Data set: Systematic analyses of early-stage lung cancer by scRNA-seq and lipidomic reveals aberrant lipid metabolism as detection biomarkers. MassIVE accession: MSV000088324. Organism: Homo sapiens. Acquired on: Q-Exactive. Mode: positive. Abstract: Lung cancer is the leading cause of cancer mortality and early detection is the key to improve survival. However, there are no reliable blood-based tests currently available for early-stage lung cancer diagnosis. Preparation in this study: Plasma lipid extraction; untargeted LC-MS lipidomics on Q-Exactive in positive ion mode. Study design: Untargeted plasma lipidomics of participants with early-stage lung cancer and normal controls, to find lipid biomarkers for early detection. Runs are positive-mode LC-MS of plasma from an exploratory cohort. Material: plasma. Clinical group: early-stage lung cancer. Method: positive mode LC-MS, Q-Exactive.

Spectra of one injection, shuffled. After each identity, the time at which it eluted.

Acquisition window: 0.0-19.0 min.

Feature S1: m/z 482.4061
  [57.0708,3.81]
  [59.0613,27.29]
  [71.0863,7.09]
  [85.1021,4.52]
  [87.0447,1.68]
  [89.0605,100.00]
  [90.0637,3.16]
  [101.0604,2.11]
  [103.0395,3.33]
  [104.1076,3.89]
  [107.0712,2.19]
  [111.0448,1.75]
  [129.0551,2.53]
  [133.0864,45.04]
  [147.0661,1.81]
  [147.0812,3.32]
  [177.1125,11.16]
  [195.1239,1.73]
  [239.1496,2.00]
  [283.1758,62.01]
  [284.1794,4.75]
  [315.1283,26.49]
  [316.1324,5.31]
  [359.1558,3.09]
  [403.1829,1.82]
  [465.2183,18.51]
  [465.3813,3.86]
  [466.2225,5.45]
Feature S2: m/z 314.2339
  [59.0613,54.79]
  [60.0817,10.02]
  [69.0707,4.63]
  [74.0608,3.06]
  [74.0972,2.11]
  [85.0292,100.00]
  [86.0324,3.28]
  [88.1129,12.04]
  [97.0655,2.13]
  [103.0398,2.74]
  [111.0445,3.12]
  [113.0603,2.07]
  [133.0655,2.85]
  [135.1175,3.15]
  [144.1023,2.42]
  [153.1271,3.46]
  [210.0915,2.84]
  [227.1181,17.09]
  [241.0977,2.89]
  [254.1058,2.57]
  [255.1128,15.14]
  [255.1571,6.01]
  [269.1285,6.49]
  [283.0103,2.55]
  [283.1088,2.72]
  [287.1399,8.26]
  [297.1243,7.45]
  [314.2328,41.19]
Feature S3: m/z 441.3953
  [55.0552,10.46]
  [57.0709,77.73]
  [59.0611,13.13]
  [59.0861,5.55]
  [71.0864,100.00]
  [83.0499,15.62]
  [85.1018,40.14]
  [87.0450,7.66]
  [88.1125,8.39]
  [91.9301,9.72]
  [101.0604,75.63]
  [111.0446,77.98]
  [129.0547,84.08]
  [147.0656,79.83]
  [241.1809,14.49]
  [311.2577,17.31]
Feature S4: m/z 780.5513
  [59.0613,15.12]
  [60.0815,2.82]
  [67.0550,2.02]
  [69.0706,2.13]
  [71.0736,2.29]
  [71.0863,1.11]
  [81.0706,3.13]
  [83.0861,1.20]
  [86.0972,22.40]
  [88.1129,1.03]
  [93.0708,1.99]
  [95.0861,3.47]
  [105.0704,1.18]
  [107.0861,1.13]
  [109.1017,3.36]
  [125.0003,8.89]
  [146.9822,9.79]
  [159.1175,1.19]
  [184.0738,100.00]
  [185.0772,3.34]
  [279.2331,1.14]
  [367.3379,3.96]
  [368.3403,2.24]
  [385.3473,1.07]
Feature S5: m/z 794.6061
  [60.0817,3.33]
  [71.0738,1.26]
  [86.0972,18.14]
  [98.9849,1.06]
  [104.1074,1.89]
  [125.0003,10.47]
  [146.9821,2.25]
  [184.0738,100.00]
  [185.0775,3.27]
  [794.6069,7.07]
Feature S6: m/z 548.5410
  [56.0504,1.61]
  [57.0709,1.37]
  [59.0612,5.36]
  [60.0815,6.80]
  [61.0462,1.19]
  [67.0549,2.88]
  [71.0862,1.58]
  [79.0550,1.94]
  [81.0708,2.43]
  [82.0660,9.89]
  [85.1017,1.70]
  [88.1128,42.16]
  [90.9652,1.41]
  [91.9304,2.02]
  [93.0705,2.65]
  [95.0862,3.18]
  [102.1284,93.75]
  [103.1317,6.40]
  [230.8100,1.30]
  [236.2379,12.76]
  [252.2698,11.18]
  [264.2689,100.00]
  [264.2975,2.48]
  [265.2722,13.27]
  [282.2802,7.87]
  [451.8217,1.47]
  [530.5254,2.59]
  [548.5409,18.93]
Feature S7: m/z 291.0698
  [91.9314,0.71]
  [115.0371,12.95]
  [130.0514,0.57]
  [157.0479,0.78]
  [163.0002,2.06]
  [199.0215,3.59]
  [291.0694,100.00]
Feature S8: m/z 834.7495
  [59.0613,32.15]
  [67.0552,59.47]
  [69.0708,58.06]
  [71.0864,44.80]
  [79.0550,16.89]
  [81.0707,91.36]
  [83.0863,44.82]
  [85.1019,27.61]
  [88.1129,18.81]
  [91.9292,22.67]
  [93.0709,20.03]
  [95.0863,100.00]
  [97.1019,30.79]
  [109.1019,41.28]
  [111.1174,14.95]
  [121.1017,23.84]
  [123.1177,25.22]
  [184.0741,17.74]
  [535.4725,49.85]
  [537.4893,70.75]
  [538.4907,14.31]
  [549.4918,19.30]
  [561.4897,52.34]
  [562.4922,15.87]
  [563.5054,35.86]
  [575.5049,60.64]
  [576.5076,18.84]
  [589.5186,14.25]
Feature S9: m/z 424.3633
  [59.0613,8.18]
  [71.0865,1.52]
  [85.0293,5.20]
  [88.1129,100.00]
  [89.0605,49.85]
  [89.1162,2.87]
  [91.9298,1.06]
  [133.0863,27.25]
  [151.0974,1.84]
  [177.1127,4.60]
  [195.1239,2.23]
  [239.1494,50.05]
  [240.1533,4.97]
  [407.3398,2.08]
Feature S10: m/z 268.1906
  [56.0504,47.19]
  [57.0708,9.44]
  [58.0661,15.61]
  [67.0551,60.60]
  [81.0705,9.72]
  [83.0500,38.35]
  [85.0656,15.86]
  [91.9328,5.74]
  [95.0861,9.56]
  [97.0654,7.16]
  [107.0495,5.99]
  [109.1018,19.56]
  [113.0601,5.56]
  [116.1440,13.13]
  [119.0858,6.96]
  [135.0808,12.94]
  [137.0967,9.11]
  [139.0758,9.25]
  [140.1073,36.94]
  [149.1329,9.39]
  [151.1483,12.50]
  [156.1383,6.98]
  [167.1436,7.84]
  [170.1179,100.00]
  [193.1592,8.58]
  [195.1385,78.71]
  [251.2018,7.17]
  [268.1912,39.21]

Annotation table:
S1 (482.4061): C25H56NO7+; most likely C25H52O7 as [M+NH4]+. No structure assigned. Retention 4.3 min.
Chance of each structure for C25H52O7 [M+NH4]+: CCCCCCCCCCCCCOCCOCCOCCOCCOCCOCCO 0.50 | not listed 0.50
Annotated peaks: 71.0863 C5H11+ | 85.1021 C6H13+ | 283.1758 C12H27O7+
S2 (314.2339): The ion is C17H32NO4+. Class: Fatty Acyls. Retention 1.8 min.
Annotated peaks: 60.0817 C3H10N+ | 69.0707 C5H9+ | 85.0292 C4H5O2+ | 88.1129 C5H14N+ | 314.2328 precursor
S3 (441.3953): C27H53O4+; most likely C27H52O4 as [M+H]+. No structure assigned. Class: Fatty Acyls. Retention 0.4 min.
Chance of each structure for C27H52O4 [M+H]+: CCCCCCCCCCCCCOC(=O)CCCCC(=O)OCCCCCCCC (in silico) 0.14 | not listed 0.86
Annotated peaks: 55.0552 C4H7+ | 57.0709 C4H9+ | 59.0861 C4H11+ | 71.0864 C5H11+ | 83.0499 C5H7O+ | 85.1018 C6H13+ | 87.0450 C4H7O2+ | 101.0604 C5H9O2+ | 111.0446 C6H7O2+ | 129.0547 C6H9O3+ | 147.0656 C6H11O4+ | 241.1809 C14H25O3+ | 311.2577 C19H35O3+
S4 (780.5513): The ion is C44H79NO8P+. Class: Glycerophospholipids. Retention 14.1 min.
Annotated peaks: 86.0972 C5H12N+ | 125.0003 C2H6O4P+ | 184.0738 C5H15NO4P+
S5 (794.6061): C46H85NO7P+; most likely C46H84NO7P as [M+H]+. No structure assigned. Retention 12.7 min.
Annotated peaks: 86.0972 C5H12N+ | 125.0003 C2H6O4P+ | 184.0738 C5H15NO4P+ | 794.6069 precursor
S6 (548.5410): [M+H-H2O]+ of Cer 18:1;O2/18:0, C36H71NO3 (rule-based lipid annotation). Retention 13.6 min.
Annotated peaks: 82.0660 C5H8N+ | 88.1128 C5H14N+ | 102.1284 C6H16N+ | 236.2379 C16H30N+ | 252.2698 C17H34N+ | 264.2689 C18H34N+ | 282.2802 C18H36NO+ | 548.5409 precursor
S7 (291.0698): C9H16NaO9+; most likely C9H16O9 as [M+Na]+. No structure assigned. Retention 1.5 min.
Chance of each structure for C9H16O9 [M+Na]+: O=C(O)C1OC(OCC(O)CO)C(O)C(O)C1O (in silico) 0.09 | O=C(O)C1OC(OC(CO)CO)C(O)C(O)C1O (in silico) 0.08 | not listed 0.83
Annotated peaks: 115.0371 C3H8NaO3+ | 157.0479 C5H10NaO4+ | 199.0215 C6H8NaO6+ (C3H8O3 lost) | 291.0694 precursor
S8 (834.7495): Best ion formula, uncertain: C52H100NO6+. Retention 16.3 min.
Annotated peaks: 67.0552 C5H7+ | 69.0708 C5H9+ | 71.0864 C5H11+ | 79.0550 C6H7+ | 81.0707 C6H9+ | 83.0863 C6H11+ | 85.1019 C6H13+ | 93.0709 C7H9+ | 95.0863 C7H11+ | 97.1019 C7H13+ | 109.1019 C8H13+ | 111.1174 C8H15+ | 121.1017 C9H13+ | 123.1177 C9H15+ | 184.0741 C9H12O4+• | 535.4725 C34H63O4+ | 537.4893 C34H65O4+ | 549.4918 C35H65O4+ | 561.4897 C36H65O4+ | 563.5054 C36H67O4+ | 575.5049 C37H67O4+ | 589.5186 C38H69O4+
S9 (424.3633): The ion is C22H50NO6+. Class: Organooxygen compounds. Retention 3.9 min.
Annotated peaks: 85.0293 C4H5O2+ | 239.1494 C10H23O6+
S10 (268.1906): C15H26NO3+; most likely C15H25NO3 as [M+H]+. No structure assigned. Retention 2.2 min.
Annotated peaks: 56.0504 C3H6N+ | 57.0708 C4H9+ | 58.0661 C3H8N+ | 67.0551 C5H7+ | 81.0705 C6H9+ | 83.0500 C5H7O+ | 85.0656 C5H9O+ | 95.0861 C7H11+ | 97.0654 C6H9O+ | 107.0495 C7H7O+ | 109.1018 C8H13+ | 113.0601 C6H9O2+ | 116.1440 C7H18N+ | 119.0858 C9H11+ | 135.0808 C9H11O+ | 137.0967 C9H13O+ | 139.0758 C8H11O2+ | 140.1073 C8H14NO+ | 149.1329 C11H17+ | 151.1483 C11H19+ | 156.1383 C9H18NO+ | 167.1436 C11H19O+ | 170.1179 C9H16NO2+ (C6H10O lost) | 193.1592 C13H21O+ (C2H5NO2 lost) | 195.1385 C12H19O2+ (C3H7NO lost) | 268.1912 precursor
